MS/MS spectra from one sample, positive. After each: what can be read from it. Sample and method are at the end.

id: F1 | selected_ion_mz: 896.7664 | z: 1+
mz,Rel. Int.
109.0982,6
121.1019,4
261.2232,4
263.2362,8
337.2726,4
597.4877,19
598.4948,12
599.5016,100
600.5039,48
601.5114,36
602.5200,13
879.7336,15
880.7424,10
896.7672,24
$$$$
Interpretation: triacylglycerol; TG 54:6; C57H98O6; [M+NH4]+. Sum composition; the individual chains are not resolved. Retention time: 493 s. Energy setting: 20.
Peaks:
121.1019: C9H13+
263.2362: C18H31O+
337.2726: C21H37O3+
597.4877: C39H65O4+
598.4948: C39H66O4+•
599.5016: C39H67O4+
880.7424: C56H98NO6+ (CH4 lost)
896.7672: C57H102NO6+ precursor

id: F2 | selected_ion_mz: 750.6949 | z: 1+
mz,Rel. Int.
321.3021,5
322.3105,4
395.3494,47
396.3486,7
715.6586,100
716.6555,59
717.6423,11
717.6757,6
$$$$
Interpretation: Ion formula C47H92NO5+; adduct and structure open. Likely class: Glycerolipids. (p = 1.00). Retention time: 455 s. Energy setting: 20.
Peaks:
322.3105: C21H40NO+
396.3486: C24H46NO3+
715.6586: C47H87O4+ (H2O + NH3 lost)
716.6555: C46H86NO4+ (CH6O lost)

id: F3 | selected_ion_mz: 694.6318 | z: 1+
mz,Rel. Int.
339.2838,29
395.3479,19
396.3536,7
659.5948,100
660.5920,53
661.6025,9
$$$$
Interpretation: Ion formula C43H84NO5+; adduct and structure open. Likely class: Glycerolipids. (p = 0.99). Retention time: 403 s. Energy setting: 20.
Peaks:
659.5948: C43H79O4+ (H2O + NH3 lost)
660.5920: C42H78NO4+ (CH6O lost)

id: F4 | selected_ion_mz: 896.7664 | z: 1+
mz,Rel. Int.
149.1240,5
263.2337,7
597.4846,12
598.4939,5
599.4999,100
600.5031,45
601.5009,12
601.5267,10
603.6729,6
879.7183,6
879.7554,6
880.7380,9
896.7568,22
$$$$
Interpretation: [M+NH4]+ of TG 54:6, C57H98O6 (rule-based lipid annotation). Sum composition; the individual chains are not resolved. Retention time: 492 s. Energy setting: 20.
Peaks:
880.7380: C56H98NO6+ (CH4 lost)

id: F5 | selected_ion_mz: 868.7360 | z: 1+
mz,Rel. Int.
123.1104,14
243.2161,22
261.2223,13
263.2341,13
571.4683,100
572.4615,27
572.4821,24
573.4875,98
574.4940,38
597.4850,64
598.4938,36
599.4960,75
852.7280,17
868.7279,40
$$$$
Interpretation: triacylglycerol; TG 52:6; C55H94O6; [M+NH4]+. Retention time: 470 s. Energy setting: 20.
Peaks:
261.2223: C18H29O+
572.4821: C37H64O4+•
573.4875: C37H65O4+
574.4940: C37H66O4+•
597.4850: C39H65O4+
598.4938: C39H66O4+•

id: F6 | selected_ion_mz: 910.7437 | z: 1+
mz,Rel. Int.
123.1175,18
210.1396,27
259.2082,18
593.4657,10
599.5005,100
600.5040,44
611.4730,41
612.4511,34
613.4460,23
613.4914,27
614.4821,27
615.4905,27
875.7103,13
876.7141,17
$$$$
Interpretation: Ion formula C57H100NO7+; adduct and structure open. Likely class: Glycerolipids. (p = 0.96). Retention time: 414 s. Energy setting: 20.
Peaks:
123.1175: C9H15+
210.1396: C16H18+•
593.4657: C35H63NO6+•
599.5005: C39H67O4+
611.4730: C35H65NO7+•
613.4460: C38H61O6+
875.7103: C57H95O6+ (H2O + NH3 lost)

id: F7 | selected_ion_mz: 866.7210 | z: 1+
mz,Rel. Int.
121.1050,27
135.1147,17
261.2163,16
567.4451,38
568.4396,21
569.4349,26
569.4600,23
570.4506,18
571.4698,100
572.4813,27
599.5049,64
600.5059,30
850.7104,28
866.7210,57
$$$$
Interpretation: Lipid: TG 52:7 (C55H92O6, [M+NH4]+). Retention time: 456 s. Energy setting: 20.
Peaks:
570.4506: C36H60NO4+
571.4698: C37H63O4+
572.4813: C37H64O4+•
599.5049: C39H67O4+
866.7210: C55H96NO6+ precursor

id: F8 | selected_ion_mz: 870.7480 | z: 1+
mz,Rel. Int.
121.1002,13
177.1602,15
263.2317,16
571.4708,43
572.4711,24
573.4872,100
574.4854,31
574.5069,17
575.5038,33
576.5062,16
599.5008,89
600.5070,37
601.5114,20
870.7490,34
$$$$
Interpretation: Ion formula C55H100NO6+; adduct and structure open. Likely class: Glycerolipids. (p = 0.99). Retention time: 487 s. Energy setting: 20.
Peaks:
571.4708: C37H63O4+
573.4872: C37H65O4+
574.4854: C36H64NO4+
574.5069: C33H68NO6+
575.5038: C37H67O4+
599.5008: C39H67O4+
870.7490: C55H100NO6+ precursor

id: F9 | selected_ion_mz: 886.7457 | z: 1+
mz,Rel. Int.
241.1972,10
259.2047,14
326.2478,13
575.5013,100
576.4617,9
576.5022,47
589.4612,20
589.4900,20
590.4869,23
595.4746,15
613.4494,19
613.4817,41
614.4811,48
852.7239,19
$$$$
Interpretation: Ion formula C55H100NO7+; adduct and structure open. Likely class: Glycerolipids. (p = 0.99). Retention time: 428 s. Energy setting: 20.
Peaks:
259.2047: C18H27O+
326.2478: C22H32NO+
575.5013: C37H67O4+
576.4617: C35H62NO5+
613.4817: C39H65O5+
614.4811: C38H64NO5+
852.7239: C55H96O6+•

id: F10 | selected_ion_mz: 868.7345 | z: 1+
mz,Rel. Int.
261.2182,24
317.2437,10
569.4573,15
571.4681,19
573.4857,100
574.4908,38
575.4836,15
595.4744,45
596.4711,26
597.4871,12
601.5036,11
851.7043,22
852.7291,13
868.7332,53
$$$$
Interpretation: Formula only (level 4): ion C55H98NO6+; adduct uncertain. Retention time: 473 s. Energy setting: 20.
Peaks:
569.4573: C37H61O4+
573.4857: C37H65O4+
595.4744: C39H63O4+
597.4871: C39H65O4+
601.5036: C38H67NO4+•
868.7332: C55H98NO6+ precursor

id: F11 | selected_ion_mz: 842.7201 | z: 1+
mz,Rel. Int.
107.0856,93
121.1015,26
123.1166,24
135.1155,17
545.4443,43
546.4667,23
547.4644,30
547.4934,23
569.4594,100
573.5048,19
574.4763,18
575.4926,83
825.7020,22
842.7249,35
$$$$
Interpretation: Ion formula C53H96NO6+; adduct and structure open. Likely class: Glycerolipids. (p = 0.92). Retention time: 471 s. Energy setting: 20.
Peaks:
107.0856: C8H11+
121.1015: C9H13+
123.1166: C9H15+
545.4443: C34H59NO4+•
546.4667: C35H62O4+•
547.4934: C32H67O6+
569.4594: C37H61O4+
575.4926: C36H65NO4+•
842.7249: C53H96NO6+ precursor

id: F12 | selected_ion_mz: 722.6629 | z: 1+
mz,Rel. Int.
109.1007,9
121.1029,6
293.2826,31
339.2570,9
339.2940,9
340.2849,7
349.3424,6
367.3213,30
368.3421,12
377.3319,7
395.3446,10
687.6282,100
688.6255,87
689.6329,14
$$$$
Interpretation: Ion formula C45H88NO5+; adduct and structure open. Likely class: Glycerolipids. (p = 0.96). Retention time: 429 s. Energy setting: 20.
Peaks:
109.1007: C8H13+
293.2826: C20H37O+
340.2849: C20H38NO3+
367.3213: C23H43O3+
368.3421: C27H44+•
687.6282: C45H83O4+ (H2O + NH3 lost)
688.6255: C44H82NO4+ (CH6O lost)
689.6329: C44H83NO4+•

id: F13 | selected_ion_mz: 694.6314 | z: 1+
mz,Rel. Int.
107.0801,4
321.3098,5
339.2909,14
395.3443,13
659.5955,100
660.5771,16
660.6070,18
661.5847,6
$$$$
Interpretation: Ion formula probably C43H84NO5+. Retention time: 404 s. Energy setting: 20.
Peaks:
339.2909: C21H39O3+
659.5955: C43H79O4+ (H2O + NH3 lost)
660.6070: C43H80O4+•

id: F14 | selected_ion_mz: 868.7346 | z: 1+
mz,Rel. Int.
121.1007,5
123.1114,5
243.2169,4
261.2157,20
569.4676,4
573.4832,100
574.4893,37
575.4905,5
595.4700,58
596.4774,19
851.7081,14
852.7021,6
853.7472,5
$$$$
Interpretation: [M+NH4]+ of TG 52:6, C55H94O6 (rule-based lipid annotation). Only the total of carbons and double bonds is known. Retention time: 477 s. Energy setting: 20.
Peaks:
121.1007: C9H13+
595.4700: C39H63O4+
596.4774: C39H64O4+•
851.7081: C55H95O6+ (NH3 lost)

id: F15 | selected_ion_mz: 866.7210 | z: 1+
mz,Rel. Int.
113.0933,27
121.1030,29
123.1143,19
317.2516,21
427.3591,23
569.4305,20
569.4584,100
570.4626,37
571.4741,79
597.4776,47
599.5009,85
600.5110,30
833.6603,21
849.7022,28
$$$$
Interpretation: Ion formula C55H96NO6+; adduct and structure open. Likely class: Glycerolipids. (p = 0.94). Retention time: 456 s. Energy setting: 20.
Peaks:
427.3591: C29H47O2+
569.4584: C37H61O4+
571.4741: C37H63O4+
597.4776: C38H63NO4+•
599.5009: C39H67O4+
600.5110: C39H68O4+•

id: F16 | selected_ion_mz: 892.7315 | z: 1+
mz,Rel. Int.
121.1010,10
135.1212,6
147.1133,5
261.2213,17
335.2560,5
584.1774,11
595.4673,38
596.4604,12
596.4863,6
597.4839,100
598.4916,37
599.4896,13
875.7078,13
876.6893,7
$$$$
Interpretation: triacylglycerol; TG 54:8; C57H94O6; [M+NH4]+. Sum composition; the individual chains are not resolved. Retention time: 460 s. Energy setting: 20.
Peaks:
121.1010: C9H13+
261.2213: C18H29O+
596.4863: C35H66NO6+
875.7078: C57H95O6+ (NH3 lost)

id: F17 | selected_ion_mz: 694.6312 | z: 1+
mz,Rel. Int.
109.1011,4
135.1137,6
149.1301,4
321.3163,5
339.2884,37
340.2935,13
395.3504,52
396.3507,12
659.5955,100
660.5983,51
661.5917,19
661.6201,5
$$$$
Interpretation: [M+NH4]+ of DG 18:1_22:1, C43H80O5 (rule-based lipid annotation). Chain lengths come from the fragments; sn-positions and double-bond positions are open. Retention time: 400 s. Energy setting: 20.
Peaks:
109.1011: C8H13+
321.3163: C22H41O+
339.2884: C21H39O3+
395.3504: C25H47O3+
659.5955: C43H79O4+ (H2O + NH3 lost)

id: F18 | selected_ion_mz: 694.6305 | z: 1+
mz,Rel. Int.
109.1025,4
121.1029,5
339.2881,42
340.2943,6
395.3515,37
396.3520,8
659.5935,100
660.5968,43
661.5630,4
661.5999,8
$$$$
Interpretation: DG 18:1_22:1, C43H80O5, [M+NH4]+; diacylglycerol by its class-specific fragments. Retention time: 400 s. Energy setting: 20.
Peaks:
339.2881: C21H39O3+
395.3515: C25H47O3+

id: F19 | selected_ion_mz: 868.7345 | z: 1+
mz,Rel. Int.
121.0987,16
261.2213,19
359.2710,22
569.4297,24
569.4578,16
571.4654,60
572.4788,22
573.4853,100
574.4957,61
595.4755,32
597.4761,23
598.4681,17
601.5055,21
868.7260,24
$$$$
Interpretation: Ion formula C55H98NO6+; adduct and structure open. Likely class: Glycerolipids. (p = 0.97). Retention time: 472 s. Energy setting: 20.
Peaks:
261.2213: C18H29O+
569.4578: C37H61O4+
572.4788: C37H64O4+•
573.4853: C37H65O4+
574.4957: C37H66O4+•
597.4761: C38H63NO4+•
601.5055: C38H67NO4+•

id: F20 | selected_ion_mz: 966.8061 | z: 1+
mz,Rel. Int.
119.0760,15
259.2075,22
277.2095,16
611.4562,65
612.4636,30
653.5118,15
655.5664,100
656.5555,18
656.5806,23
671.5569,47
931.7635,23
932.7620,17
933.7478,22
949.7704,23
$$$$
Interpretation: Ion formula C61H108NO7+; adduct and structure open. Likely class: Glycerolipids. (p = 0.97). Retention time: 464 s. Energy setting: 20.
Peaks:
611.4562: C38H61NO5+•
612.4636: C38H62NO5+
653.5118: C42H69O5+
655.5664: C43H75O4+
656.5806: C39H78NO6+

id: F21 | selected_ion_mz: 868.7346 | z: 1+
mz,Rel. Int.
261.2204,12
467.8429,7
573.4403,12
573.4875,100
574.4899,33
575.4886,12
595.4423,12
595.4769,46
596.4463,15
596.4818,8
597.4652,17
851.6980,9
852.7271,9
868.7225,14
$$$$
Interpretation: [M+NH4]+ of TG 52:6, C55H94O6 (rule-based lipid annotation). Retention time: 478 s. Energy setting: 20.
Peaks:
261.2204: C18H29O+
573.4403: C35H59NO5+•
573.4875: C37H65O4+
575.4886: C36H65NO4+•
596.4463: C38H60O5+•

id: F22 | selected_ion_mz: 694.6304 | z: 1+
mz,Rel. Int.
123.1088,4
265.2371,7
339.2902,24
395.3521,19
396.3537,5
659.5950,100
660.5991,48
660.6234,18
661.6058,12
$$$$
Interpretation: DG 18:1_22:1, C43H80O5, [M+NH4]+; diacylglycerol by its class-specific fragments. Retention time: 403 s. Energy setting: 20.
Peaks:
339.2902: C21H39O3+
395.3521: C25H47O3+
659.5950: C43H79O4+ (H2O + NH3 lost)

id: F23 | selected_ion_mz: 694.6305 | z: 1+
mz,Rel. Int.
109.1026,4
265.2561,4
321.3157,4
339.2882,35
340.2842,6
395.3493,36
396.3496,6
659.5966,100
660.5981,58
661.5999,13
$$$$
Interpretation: Fragments are those of a diacylglycerol. Mass fits DG 18:1_22:1, C43H80O5, as [M+NH4]+. Chain lengths come from the fragments; sn-positions and double-bond positions are open. Retention time: 400 s. Energy setting: 20.
Peaks:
321.3157: C22H41O+
339.2882: C21H39O3+
340.2842: C20H38NO3+
659.5966: C43H79O4+ (H2O + NH3 lost)

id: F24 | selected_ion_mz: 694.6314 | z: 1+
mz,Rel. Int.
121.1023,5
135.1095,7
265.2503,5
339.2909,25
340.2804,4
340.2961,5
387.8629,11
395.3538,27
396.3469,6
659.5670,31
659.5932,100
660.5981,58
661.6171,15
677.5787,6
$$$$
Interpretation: Level 3: DG 18:1_22:1 | C43H80O5 | [M+NH4]+. Retention time: 404 s. Energy setting: 20.
Peaks:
339.2909: C21H39O3+
395.3538: C25H47O3+
396.3469: C24H46NO3+

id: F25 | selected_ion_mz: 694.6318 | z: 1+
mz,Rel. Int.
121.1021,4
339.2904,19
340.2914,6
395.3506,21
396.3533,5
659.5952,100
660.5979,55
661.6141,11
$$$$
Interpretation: Fragments are those of a diacylglycerol. Mass fits DG 18:1_22:1, C43H80O5, as [M+NH4]+. Double-bond positions are not determined. Retention time: 403 s. Energy setting: 20.
Peaks:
121.1021: C9H13+
339.2904: C21H39O3+
395.3506: C25H47O3+
659.5952: C43H79O4+ (H2O + NH3 lost)

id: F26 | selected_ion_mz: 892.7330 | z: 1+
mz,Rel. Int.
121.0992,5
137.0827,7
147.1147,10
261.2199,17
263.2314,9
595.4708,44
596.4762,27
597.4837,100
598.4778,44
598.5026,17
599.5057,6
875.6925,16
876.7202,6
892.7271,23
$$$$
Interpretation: [M+NH4]+ of TG 54:8, C57H94O6 (rule-based lipid annotation). Sum composition; the individual chains are not resolved. Retention time: 459 s. Energy setting: 20.
Peaks:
595.4708: C39H63O4+
598.5026: C35H68NO6+

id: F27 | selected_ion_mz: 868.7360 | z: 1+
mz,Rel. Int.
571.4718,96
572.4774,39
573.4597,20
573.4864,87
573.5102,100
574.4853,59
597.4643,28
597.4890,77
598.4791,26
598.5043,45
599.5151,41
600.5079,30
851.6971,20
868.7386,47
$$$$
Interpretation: Ion formula C55H98NO6+; adduct and structure open. Likely class: Glycerolipids. (p = 0.93). Retention time: 470 s. Energy setting: 20.
Peaks:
571.4718: C37H63O4+
573.4864: C37H65O4+
573.5102: C34H69O6+
574.4853: C36H64NO4+
597.4890: C39H65O4+
598.5043: C35H68NO6+
868.7386: C55H98NO6+ precursor

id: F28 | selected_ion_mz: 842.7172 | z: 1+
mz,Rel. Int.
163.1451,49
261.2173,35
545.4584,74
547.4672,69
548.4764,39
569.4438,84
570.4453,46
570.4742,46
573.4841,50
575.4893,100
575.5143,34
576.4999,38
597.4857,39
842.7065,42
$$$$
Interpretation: Ion formula C53H96NO6+; adduct and structure open. Likely class: Glycerolipids. (p = 0.95). Retention time: 469 s. Energy setting: 20.
Peaks:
545.4584: C35H61O4+
569.4438: C36H59NO4+•
570.4742: C33H64NO6+
575.4893: C36H65NO4+•
576.4999: C36H66NO4+
597.4857: C39H65O4+

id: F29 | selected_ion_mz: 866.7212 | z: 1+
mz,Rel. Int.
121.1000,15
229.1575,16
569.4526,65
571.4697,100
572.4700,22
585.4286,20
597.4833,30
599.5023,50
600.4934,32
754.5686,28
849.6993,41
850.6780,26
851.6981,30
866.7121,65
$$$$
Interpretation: Level 4: C55H96NO6+. Retention time: 454 s. Energy setting: 20.
Peaks:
229.1575: C16H21O+
571.4697: C37H63O4+
599.5023: C39H67O4+
849.6993: C55H93O6+ (NH3 lost)
851.6981: C54H93NO6+•

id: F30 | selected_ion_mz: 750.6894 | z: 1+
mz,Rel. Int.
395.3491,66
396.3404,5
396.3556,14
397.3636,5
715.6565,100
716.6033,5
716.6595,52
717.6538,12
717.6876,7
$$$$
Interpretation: Fragments are those of a diacylglycerol. Mass fits DG 22:1_22:1, C47H88O5, as [M+NH4]+. Retention time: 452 s. Energy setting: 20.
Peaks:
715.6565: C47H87O4+ (H2O + NH3 lost)

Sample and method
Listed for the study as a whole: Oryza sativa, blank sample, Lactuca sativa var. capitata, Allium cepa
MS platform: Waters Xevo G2 Q-Tof
This injection: tissue: seed; organism: Brassica napus
Study: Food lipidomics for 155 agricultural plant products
